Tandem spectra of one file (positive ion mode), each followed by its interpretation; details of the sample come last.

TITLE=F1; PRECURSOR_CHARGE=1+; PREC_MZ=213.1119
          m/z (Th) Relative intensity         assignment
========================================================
            99.044                  5 C5H7O2+ loss of C6H10O2
           107.085                 13 C8H11+ loss of C3H6O4
           117.070                  5 C9H9+ loss of C2H8O4
           121.101                 10 C9H13+ loss of C2H4O4
           125.096                  8 C8H13O+ loss of C3H4O3
           135.080                 32 C9H11O+ loss of C2H6O3
           135.116                  6 C10H15+ loss of CH2O4
           139.075                 11 C8H11O2+ loss of C3H6O2
           143.085                  5
           153.091                 58 C9H13O2+ loss of C2H4O2
           153.127                  6
           157.101                 13
           163.075                 49 C10H11O2+ loss of CH6O2
           163.111                 12
           169.100                  5
           171.080                  9
           171.116                 11
           181.085                 83 C10H13O3+ loss of CH4O
           181.122                 12
           185.058                  6
           185.095                 25
           185.132                 15
           195.080                  6
           195.101                  7 C11H15O3+ loss of H2O
           195.117                  8
           198.104                  6
           199.096                100 C10H15O4+ loss of CH2
END
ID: C11H17O4+; most likely C11H16O4 as [M+H]+. No structure assigned. (p = 0.95). Retention time: 6.3 min.

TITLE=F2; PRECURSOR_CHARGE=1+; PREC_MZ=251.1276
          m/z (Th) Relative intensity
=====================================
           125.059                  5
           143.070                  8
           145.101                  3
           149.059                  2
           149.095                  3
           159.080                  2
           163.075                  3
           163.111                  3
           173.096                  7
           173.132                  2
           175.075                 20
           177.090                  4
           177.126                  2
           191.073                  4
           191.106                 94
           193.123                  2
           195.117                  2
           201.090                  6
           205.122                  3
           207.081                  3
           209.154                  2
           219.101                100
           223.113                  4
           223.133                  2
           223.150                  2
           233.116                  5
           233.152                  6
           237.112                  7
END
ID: No annotation. Retention time: 6.4 min.

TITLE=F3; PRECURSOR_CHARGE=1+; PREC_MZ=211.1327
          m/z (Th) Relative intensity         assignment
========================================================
            81.069                  1 C6H9+ loss of C6H10O3
            83.049                  1 C5H7O+ loss of C7H12O2
            91.054                  1 C7H7+ loss of C5H12O3
            93.069                  1 C7H9+ loss of C5H10O3
           105.069                  1 C8H9+ loss of C4H10O3
           107.049                  1
           107.085                  3 C8H11+ loss of C4H8O3
           109.064                  1 C7H9O+ loss of C5H10O2
           109.101                  1 C8H13+ loss of C4H6O3
           111.044                  1
           111.080                  4 C7H11O+ loss of C5H8O2
           119.085                  2 C9H11+ loss of C3H8O3
           123.116                  1 C9H15+ loss of C3H4O3
           133.064                  3
           133.101                  7 C10H13+ loss of C2H6O3
           135.080                  2 C9H11O+ loss of C3H8O2
           137.059                  1 C8H9O2+ loss of C4H10O
           137.096                  1 C9H13O+ loss of C3H6O2
           147.116                  6 C11H15+ loss of CH2O2 + H2O
           151.075                  2 C9H11O2+ loss of C3H8O
           151.111                 13 C10H15O+ loss of C2H4O2
           161.095                  4 C11H13O+ loss of CH6O2
           165.127                  7 C11H17O+ loss of CH2O2
           175.111                  5 C12H15O+ loss of 2 H2O
           179.106                 30 C11H15O2+ loss of CH4O
           183.137                 18
           193.122                  7 C12H17O2+ loss of H2O
           211.132                100        precursor
END
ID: Level 3: related to the [M+H]+ ion of Methyl jasmonate, CCC=CCC1C(=O)CCC1CC(=O)OC, with -CH2 (-14.0157 Da). 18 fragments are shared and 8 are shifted. So [M+H]+ of C12H18O3. The link is tentative. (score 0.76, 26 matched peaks). Retention time: 6.5 min.

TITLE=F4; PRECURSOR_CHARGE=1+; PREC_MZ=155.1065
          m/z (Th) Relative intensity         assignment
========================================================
            67.054                  7 C5H7+ loss of C4H8O2
            81.069                  1
            95.049                  2
            95.085                  2
           109.065                  2
           109.101                100 C8H13+ loss of CH2O2
           113.095                  1
           127.075                  1
           127.111                  1
           131.973                  1
           137.059                  1
           137.096                 11 C9H13O+ loss of H2O
           153.069                  1
           155.106                 63        precursor
END
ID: C9H15O2+; most likely C9H14O2 as [M+H]+. No structure assigned. (p = 0.96). Retention time: 6.6 min.
Structure candidates for C9H14O2 [M+H]+, most likely first: 0.43 2-nonen-4-olide, CCCCCC1C=CC(=O)O1 | 0.05 2-butan-2-yl-2,3-dihydropyran-6-one, CCC(C)C1CC=CC(=O)O1 | 0.03 2-butyl-3-methyl-2H-furan-5-one, CCCCC1OC(=O)C=C1C | 0.49 not listed

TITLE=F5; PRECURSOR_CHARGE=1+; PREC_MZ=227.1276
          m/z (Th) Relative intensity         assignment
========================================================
           100.111                  4
           111.044                100 C6H7O2+ loss of C6H12O2
           115.075                  4 C6H11O2+ loss of C6H8O2
           121.101                  7 C9H13+ loss of C3H6O4
           129.054                 13 C6H9O3+ loss of C6H10O
           131.085                  3
           143.070                  7 C7H11O3+ loss of C5H8O
           149.096                 97 C10H13O+ loss of C2H6O3
           157.101                  2
           161.080                  9 C7H13O4+ loss of C5H6
           167.070                  2
           167.106                  6 C10H15O2+ loss of C2H4O2
           171.079                  2
           171.116                  3
           177.091                 24 C11H13O2+ loss of CH6O2
           181.101                  2
           183.115                  2
           185.095                  3
           185.132                  2
           195.101                 86 C11H15O3+ loss of CH4O
           199.075                  3
           199.111                  6
           199.147                  2
           209.095                  2
           209.116                  2
           209.132                  2
           209.166                  3
           227.126                 10        precursor
END
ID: C12H19O4+; most likely C12H18O4 as [M+H]+. No structure assigned. (p = 0.85). Retention time: 6.7 min.

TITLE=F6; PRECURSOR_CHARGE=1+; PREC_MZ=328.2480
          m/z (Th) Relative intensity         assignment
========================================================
            81.069                  2
            85.028                  2
            88.039                  2
            95.085                  5
            98.096                  4
           104.070                  6
           123.080                  9          C8H11O+
           135.116                  4 C10H15+ loss of C8H19NO4
           140.106                 26 C8H14NO+ loss of C10H20O3
           141.091                 30
           153.126                  2
           158.117                100 C8H16NO2+ loss of C10H18O2
           165.090                  3
           176.127                 48 C8H18NO3+ loss of C10H16O
           211.096                  3
           228.077                  1
           237.163                  3
           268.135                  3
           279.174                  2
           282.153                  4
           296.128                  3
           297.183                 12
           299.198                  2
           310.110                  2
           310.144                  6
           310.237                  6
           311.221                 15
           328.250                 81        precursor
END
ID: Level 3: C18H33NO4 | [M+H]+ | CC(C)CC1NC(=O)CCCCCCCC(C)OC(=O)CC1O or isomer. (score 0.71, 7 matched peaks). Retention time: 6.7 min.

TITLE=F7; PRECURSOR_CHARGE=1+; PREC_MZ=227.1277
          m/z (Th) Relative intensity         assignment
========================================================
            91.054                  3
           100.112                  1
           107.085                  2
           119.085                  2
           121.101                  5 C9H13+ loss of C3H6O4
           125.096                  2
           129.054                  1
           131.085                 19 C10H11+ loss of C2H8O4
           133.101                  3
           139.111                  2
           149.096                 15 C10H13O+ loss of C2H6O3
           153.090                 10 C9H13O2+ loss of C3H6O2
           167.106                 15 C10H15O2+ loss of C2H4O2
           177.090                  6 C11H13O2+ loss of CH6O2
           185.096                  1
           195.101                100 C11H15O3+ loss of CH4O
           199.111                  2
           213.112                  8 C11H17O4+ loss of CH2
           227.126                  3        precursor
END
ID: C12H19O4+; most likely C12H18O4 as [M+H]+. No structure assigned. (p = 0.92). Retention time: 6.8 min.

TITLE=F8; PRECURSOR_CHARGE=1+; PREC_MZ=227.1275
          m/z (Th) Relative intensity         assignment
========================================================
            91.054                  4
           100.112                  3
           107.085                  4
           111.044                  2
           119.085                  2
           121.101                  7 C9H13+ loss of C3H6O4
           125.096                  3
           131.085                 20 C10H11+ loss of C2H8O4
           133.101                  4
           135.080                  2
           139.111                  6 C9H15O+ loss of C3H4O3
           149.096                 19 C10H13O+ loss of C2H6O3
           153.090                 18 C9H13O2+ loss of C3H6O2
           157.100                  2
           167.106                 19 C10H15O2+ loss of C2H4O2
           171.116                  2
           177.090                 11 C11H13O2+ loss of CH6O2
           181.100                  2
           185.095                  4
           185.130                  2
           195.101                100 C11H15O3+ loss of CH4O
           199.075                  3
           199.111                  6
           199.147                  2
           209.096                  2
           209.165                  3
           213.111                  9 C11H17O4+ loss of CH2
           227.126                  7        precursor
END
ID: C12H19O4+; most likely C12H18O4 as [M+H]+. No structure assigned. (p = 0.94). Retention time: 6.8 min.

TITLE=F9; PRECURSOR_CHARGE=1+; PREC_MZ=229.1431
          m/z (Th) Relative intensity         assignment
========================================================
            91.054                  2
           107.085                  2
           109.101                  4 C8H13+ loss of C4H8O4
           119.085                  1
           123.116                  1
           133.100                 38 C10H13+ loss of C2H8O4
           137.095                  1
           143.085                  2
           151.111                 30 C10H15O+ loss of C2H6O3
           161.095                 13 C11H13O+ loss of CH8O3
           169.100                  1
           169.121                  2
           173.095                  1
           179.106                 30 C11H15O2+ loss of CH6O2
           183.116                  1
           187.111                  2
           197.116                  8 C11H17O3+ loss of CH4O
           201.090                  2
           201.127                  2
           211.111                  2
           211.132                  4
           215.127                100 C11H19O4+ loss of CH2
           229.141                  3        precursor
END
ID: C12H21O4+; most likely C12H20O4 as [M+H]+. No structure assigned. (p = 0.98). Retention time: 6.9 min.

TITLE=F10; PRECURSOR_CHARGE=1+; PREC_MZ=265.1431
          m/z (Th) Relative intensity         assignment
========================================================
            81.069                  3
           125.059                  2
           137.059                  2
           139.075                  1
           143.070                  3
           149.059                 31 C9H9O2+ loss of C6H12O2
           169.100                  1
           187.111                  6 C13H15O+ loss of C2H6O3
           191.106                  3
           205.121                 65 C13H17O2+ loss of C2H4O2
           215.106                  8 C14H15O2+ loss of CH6O2
           233.116                100 C14H17O3+ loss of CH4O
           247.130                  1
           247.166                  1
           251.127                 24 C14H19O4+ loss of CH2
           265.141                 38        precursor
END
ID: Composition C15H21O4+; not identified further. (p = 1.00). Retention time: 7.0 min.

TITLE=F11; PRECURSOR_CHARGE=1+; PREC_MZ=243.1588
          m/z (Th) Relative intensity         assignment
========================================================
           121.100                  1
           123.116                  2
           133.101                  1
           147.116                 28 C11H15+ loss of C2H8O4
           165.127                 24 C11H17O+ loss of C2H6O3
           175.111                 12 C12H15O+ loss of CH8O3
           183.137                  1
           193.122                100 C12H17O2+ loss of CH6O2
           197.153                  5 C12H21O2+ loss of CH2O2
           207.137                  1
           211.132                 15 C12H19O3+ loss of CH4O
           225.127                  1
           225.148                 18 C13H21O3+ loss of H2O
           229.143                 16 C12H21O4+ loss of CH2
END
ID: C13H23O4+; most likely C13H22O4 as [M+H]+. No structure assigned. (p = 0.99). Retention time: 7.3 min.

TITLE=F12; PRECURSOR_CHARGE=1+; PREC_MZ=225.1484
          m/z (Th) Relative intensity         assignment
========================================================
            81.069                  1 C6H9+ loss of C7H12O3
            95.085                  2 C7H11+ loss of C6H10O3
           105.069                  1 C8H9+ loss of C5H12O3
           107.048                  2 C7H7O+ loss of C6H14O2
           107.085                  2 C8H11+ loss of C5H10O3
           119.085                  1 C9H11+ loss of C4H10O3
           121.101                  3 C9H13+ loss of C4H8O3
           125.095                  4 C8H13O+ loss of C5H8O2
           131.085                  2 C10H11+ loss of C3H10O3
           133.101                  2 C10H13+ loss of C3H8O3
           147.116                  3 C11H15+ loss of C2H6O3
           149.095                  1 C10H13O+ loss of C3H8O2
           161.132                  7 C12H17+ loss of CH2O2 + H2O
           165.091                  2 C10H13O2+ loss of C3H8O
           165.127                  5 C11H17O+ loss of C2H4O2
           171.116                  1 C13H15+ loss of 3 H2O
           175.112                  1 C12H15O+ loss of CH6O2
           179.142                  3 C12H19O+ loss of CH2O2
           183.115                  1
           189.126                  2 C13H17O+ loss of 2 H2O
           193.122                  6 C12H17O2+ loss of CH4O
           197.096                  2
           197.133                  1
           197.153                 16 C12H21O2+ loss of CO
           205.064                  3
           207.137                  4 C13H19O2+ loss of H2O
           219.080                  4
           225.148                100        precursor
END
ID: Composition C13H21O3+; not identified further. (p = 1.00). Retention time: 7.3 min.

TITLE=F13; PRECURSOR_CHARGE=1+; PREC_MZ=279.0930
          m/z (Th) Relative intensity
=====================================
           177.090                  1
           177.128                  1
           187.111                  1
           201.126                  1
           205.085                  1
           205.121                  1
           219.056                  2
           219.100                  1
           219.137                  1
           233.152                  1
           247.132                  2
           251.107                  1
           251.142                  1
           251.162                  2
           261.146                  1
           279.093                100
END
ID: Not annotated. Retention time: 7.4 min.

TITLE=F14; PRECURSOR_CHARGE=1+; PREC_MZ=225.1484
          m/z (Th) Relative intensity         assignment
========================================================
            91.054                  3 C7H7+ loss of C6H14O3
            95.049                  6 C6H7O+ loss of C7H14O2
            97.064                  3 C6H9O+ loss of C7H12O2
           105.069                  2 C8H9+ loss of C5H12O3
           107.085                  2 C8H11+ loss of C5H10O3
           109.064                 43 C7H9O+ loss of C6H12O2
           111.080                  2 C7H11O+ loss of C6H10O2
           119.085                  3 C9H11+ loss of C4H10O3
           123.080                  3 C8H11O+ loss of C5H10O2
           125.059                  3 C7H9O2+ loss of C6H12O
           133.101                  7 C10H13+ loss of C3H8O3
           135.080                  4 C9H11O+ loss of C4H10O2
           147.116                  3 C11H15+ loss of C2H6O3
           149.096                  4 C10H13O+ loss of C3H8O2
           151.111                 10 C10H15O+ loss of C3H6O2
           161.132                  7 C12H17+ loss of CH2O2 + H2O
           165.091                  2 C10H13O2+ loss of C3H8O
           165.127                  3 C11H17O+ loss of C2H4O2
           171.116                  2 C13H15+ loss of 3 H2O
           179.143                  6 C12H19O+ loss of CH2O2
           189.127                  6 C13H17O+ loss of 2 H2O
           193.122                  3 C12H17O2+ loss of CH4O
           197.095                  3
           197.132                  2
           205.064                  4
           207.137                 32 C13H19O2+ loss of H2O
           219.080                  5
           225.148                100        precursor
END
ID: Composition C13H21O3+; not identified further. (p = 1.00). Retention time: 7.6 min.

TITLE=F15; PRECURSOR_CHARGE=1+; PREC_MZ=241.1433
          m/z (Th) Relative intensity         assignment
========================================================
            95.085                  2
            97.064                  2
           113.059                  4
           119.085                  2
           121.101                  4
           125.059                  4 C7H9O2+ loss of C6H12O2
           131.085                  3
           135.116                  7 C10H15+ loss of C3H6O4
           139.111                 16 C9H15O+ loss of C4H6O3
           143.070                  3
           145.101                 13 C11H13+ loss of C2H8O4
           147.116                  2
           149.096                  3
           153.127                  2
           163.111                 35 C11H15O+ loss of C2H6O3
           167.106                 15 C10H15O2+ loss of C3H6O2
           173.095                  3
           181.086                  1
           181.122                 12 C11H17O2+ loss of C2H4O2
           191.106                 42 C12H15O2+ loss of CH6O2
           199.111                  2
           209.117                100 C12H17O3+ loss of CH4O
           213.090                  1
           213.128                  2
           213.149                  1
           223.115                  1
           223.170                  2
           227.127                 27 C12H19O4+ loss of CH2
END
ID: Composition C13H21O4+; not identified further. (p = 1.00). Retention time: 7.6 min.

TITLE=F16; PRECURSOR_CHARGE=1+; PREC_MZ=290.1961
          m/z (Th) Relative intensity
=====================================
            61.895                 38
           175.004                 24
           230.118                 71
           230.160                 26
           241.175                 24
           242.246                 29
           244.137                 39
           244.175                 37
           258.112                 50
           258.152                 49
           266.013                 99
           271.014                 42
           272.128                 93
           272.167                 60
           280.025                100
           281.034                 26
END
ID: No annotation. Retention time: 7.6 min.

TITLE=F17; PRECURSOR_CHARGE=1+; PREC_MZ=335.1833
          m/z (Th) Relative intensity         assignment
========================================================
           111.080                  1          C7H11O+
           119.085                  1           C9H11+
           151.112                  1 C10H15O+ loss of C9H12O4
           159.117                  1 C12H15+ loss of C7H12O5
           161.096                  1 C11H13O+ loss of C8H14O4
           177.091                  1 C11H13O2+ loss of C8H14O3
           189.127                  1 C13H17O+ loss of C6H10O4
           201.091                  1
           201.127                  1 C14H17O+ loss of C5H10O4
           215.107                  1 C14H15O2+ loss of C5H12O3
           229.122                  2 C15H17O2+ loss of C4H10O3
           243.101                  2
           243.138                  2 C16H19O2+ loss of C3H8O3
           257.117                  2 C16H17O3+ loss of C3H10O2
           257.152                  3 C17H21O2+ loss of C2H6O3
           261.147                  3 C16H21O3+ loss of C3H6O2
           271.169                  2
           275.124                  2
           275.163                  3 C17H23O3+ loss of C2H4O2
           285.148                  2 C18H21O3+ loss of CH6O2
           289.181                  2
           299.166                  2
           299.199                  2
           303.122                  2
           303.158                  4 C18H23O4+ loss of CH4O
           317.174                  4 C19H25O4+ loss of H2O
           317.211                  3
           335.183                100        precursor
END
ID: Composition C19H27O5+; not identified further. (p = 1.00). Retention time: 7.7 min.

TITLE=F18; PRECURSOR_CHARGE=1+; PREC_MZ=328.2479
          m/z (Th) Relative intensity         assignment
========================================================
            81.069                  1
            95.085                  2
            98.096                  2
            99.080                  2
           123.080                  3          C8H11O+
           135.117                  3 C10H15+ loss of C8H19NO4
           140.107                 25 C8H14NO+ loss of C10H20O3
           141.091                  5
           141.110                  2
           153.127                  2
           158.117                100 C8H16NO2+ loss of C10H18O2
           159.121                  6
           176.128                 70 C8H18NO3+ loss of C10H16O
           177.131                  5
           310.237                 12 C18H32NO3+ loss of H2O
           311.242                  2
           328.247                 19        precursor
END
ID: Level 2: C18H33NO4 | [M+H]+ | CC(C)CC1NC(=O)CCCCCCCC(C)OC(=O)CC1O. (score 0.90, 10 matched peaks). Retention time: 7.9 min.

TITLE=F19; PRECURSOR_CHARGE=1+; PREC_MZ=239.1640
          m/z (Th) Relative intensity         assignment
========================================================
            85.063                  9
            89.058                  9
           109.063                  6
           123.080                  7 C8H11O+ loss of C6H12O2
           133.085                  6
           133.099                  4
           137.095                 16 C9H13O+ loss of C5H10O2
           147.116                  8 C11H15+ loss of C3H8O3
           161.095                  4 C11H13O+ loss of C3H10O2
           161.132                 14 C12H17+ loss of C2H6O3
           163.111                 15 C11H15O+ loss of C3H8O2
           165.090                  6 C10H13O2+ loss of C4H10O
           165.127                  4 C11H17O+ loss of C3H6O2
           171.116                  7 C13H15+ loss of CH8O3
           179.106                 10 C11H15O2+ loss of C3H8O
           179.142                 19 C12H19O+ loss of C2H4O2
           183.116                  5
           189.127                 17 C13H17O+ loss of CH6O2
           193.121                 17 C12H17O2+ loss of C2H6O
           197.095                  4
           197.132                  5
           207.101                  6
           207.137                 62 C13H19O2+ loss of CH4O
           211.111                  9
           211.148                  5
           221.117                  4
           221.153                 26 C14H21O2+ loss of H2O
           239.164                100        precursor
END
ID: Composition C14H23O3+; not identified further. (p = 1.00). Retention time: 7.9 min.

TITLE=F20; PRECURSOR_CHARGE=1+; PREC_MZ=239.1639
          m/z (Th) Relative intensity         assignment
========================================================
            85.064                  5 C5H9O+ loss of C9H14O2
            89.059                  8
           109.064                  4 C7H9O+ loss of C7H14O2
           109.101                  4 C8H13+ loss of C6H10O3
           133.086                  4
           137.096                 11 C9H13O+ loss of C5H10O2
           147.116                  4 C11H15+ loss of C3H8O3
           161.096                  3 C11H13O+ loss of C3H10O2
           161.132                  5 C12H17+ loss of C2H6O3
           165.127                  5 C11H17O+ loss of C3H6O2
           175.147                  4 C13H19+ loss of CH2O2 + H2O
           179.106                  6 C11H15O2+ loss of C3H8O
           179.143                  5 C12H19O+ loss of C2H4O2
           183.116                  4
           189.127                  4 C13H17O+ loss of CH6O2
           193.122                  9 C12H17O2+ loss of C2H6O
           197.096                  5
           197.133                  4
           197.153                  6 C12H21O2+ loss of C2H2O
           203.143                  3
           207.100                  5
           207.138                 11 C13H19O2+ loss of CH4O
           211.111                  6
           211.151                  4
           211.166                  5
           221.132                  3
           221.152                 18 C14H21O2+ loss of H2O
           239.163                100        precursor
END
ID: Composition C14H23O3+; not identified further. (p = 1.00). Retention time: 7.9 min.

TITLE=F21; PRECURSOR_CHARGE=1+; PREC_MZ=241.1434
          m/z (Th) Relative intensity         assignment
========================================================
            81.069                  5 C6H9+ loss of C7H12O4
           107.085                  6 C8H11+ loss of C5H10O4
           109.101                 13 C8H13+ loss of C5H8O4
           111.044                 51 C6H7O2+ loss of C7H14O2
           111.080                  8 C7H11O+ loss of C6H10O3
           115.038                 11 C5H7O3+ loss of C8H14O
           119.085                  4 C9H11+ loss of C4H10O4
           121.101                  9 C9H13+ loss of C4H8O4
           125.059                  5 C7H9O2+ loss of C6H12O2
           131.085                  5 C10H11+ loss of C3H10O4
           135.116                 19 C10H15+ loss of C3H6O4
           145.100                 14 C11H13+ loss of C2H8O4
           147.116                  8 C11H15+ loss of C2H6O4
           149.096                 10 C10H13O+ loss of C3H8O3
           153.127                 60 C10H17O+ loss of C3H4O3
           163.111                 65 C11H15O+ loss of C2H6O3
           173.096                 14 C12H13O+ loss of CH8O3
           181.085                  4 C10H13O3+ loss of C3H8O
           181.122                100 C11H17O2+ loss of C2H4O2
           191.106                 74 C12H15O2+ loss of CH6O2
           199.111                  9
           199.132                  5 C11H19O3+ loss of C2H2O
           209.117                 52 C12H17O3+ loss of CH4O
           213.104                  9
           213.126                 11
           223.114                  5
           223.148                  4
           227.127                 69 C12H19O4+ loss of CH2
END
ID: Composition C13H21O4+; not identified further. (p = 0.99). Retention time: 8.0 min.
Structure candidates for C13H20O4 [M+H]+, most likely first: 0.09 methyl 7-(3-hydroxy-5-oxocyclopenten-1-yl)heptanoate, COC(=O)CCCCCCC1=CC(O)CC1=O | 0.09 methyl 7-(2,5-dioxocyclopentyl)heptanoate, COC(=O)CCCCCCC1C(=O)CCC1=O | 0.04 methyl 7-(2-methyl-5-oxo-2H-furan-4-yl)heptanoate, COC(=O)CCCCCCC1=CC(C)OC1=O | 0.04 methyl 7-(4-hydroxy-5-oxocyclopenten-1-yl)heptanoate, COC(=O)CCCCCCC1=CCC(O)C1=O | 0.74 not listed

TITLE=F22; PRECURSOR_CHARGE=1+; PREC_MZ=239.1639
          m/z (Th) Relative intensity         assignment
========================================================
            81.067                  2
            89.057                  2
            93.067                  2
            95.083                  2
            97.062                  2
           105.067                  2
           109.099                  2
           111.078                  2
           119.083                  3
           121.099                  7
           133.101                  2 C10H13+ loss of C4H10O3
           135.116                  6 C10H15+ loss of C4H8O3
           139.111                  2 C9H15O+ loss of C5H8O2
           145.101                  3 C11H13+ loss of C3H10O3
           147.116                  3 C11H15+ loss of C3H8O3
           161.132                  9 C12H17+ loss of C2H6O3
           163.111                  2 C11H15O+ loss of C3H8O2
           165.090                  2 C10H13O2+ loss of C4H10O
           171.116                  2 C13H15+ loss of CH8O3
           175.147                 13 C13H19+ loss of CH2O2 + H2O
           179.143                  3 C12H19O+ loss of C2H4O2
           185.132                  3 C14H17+ loss of 3 H2O
           189.127                  5 C13H17O+ loss of CH6O2
           203.142                  2 C14H19O+ loss of 2 H2O
           207.137                 13 C13H19O2+ loss of CH4O
           211.168                 32 C13H23O2+ loss of CO
           221.153                  4 C14H21O2+ loss of H2O
           239.162                100        precursor
END
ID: Composition C14H23O3+; not identified further. (p = 1.00). Retention time: 8.1 min.

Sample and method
Source given for the study: environmental samples
Acquired on: LTQ Orbitrap Elite
Material: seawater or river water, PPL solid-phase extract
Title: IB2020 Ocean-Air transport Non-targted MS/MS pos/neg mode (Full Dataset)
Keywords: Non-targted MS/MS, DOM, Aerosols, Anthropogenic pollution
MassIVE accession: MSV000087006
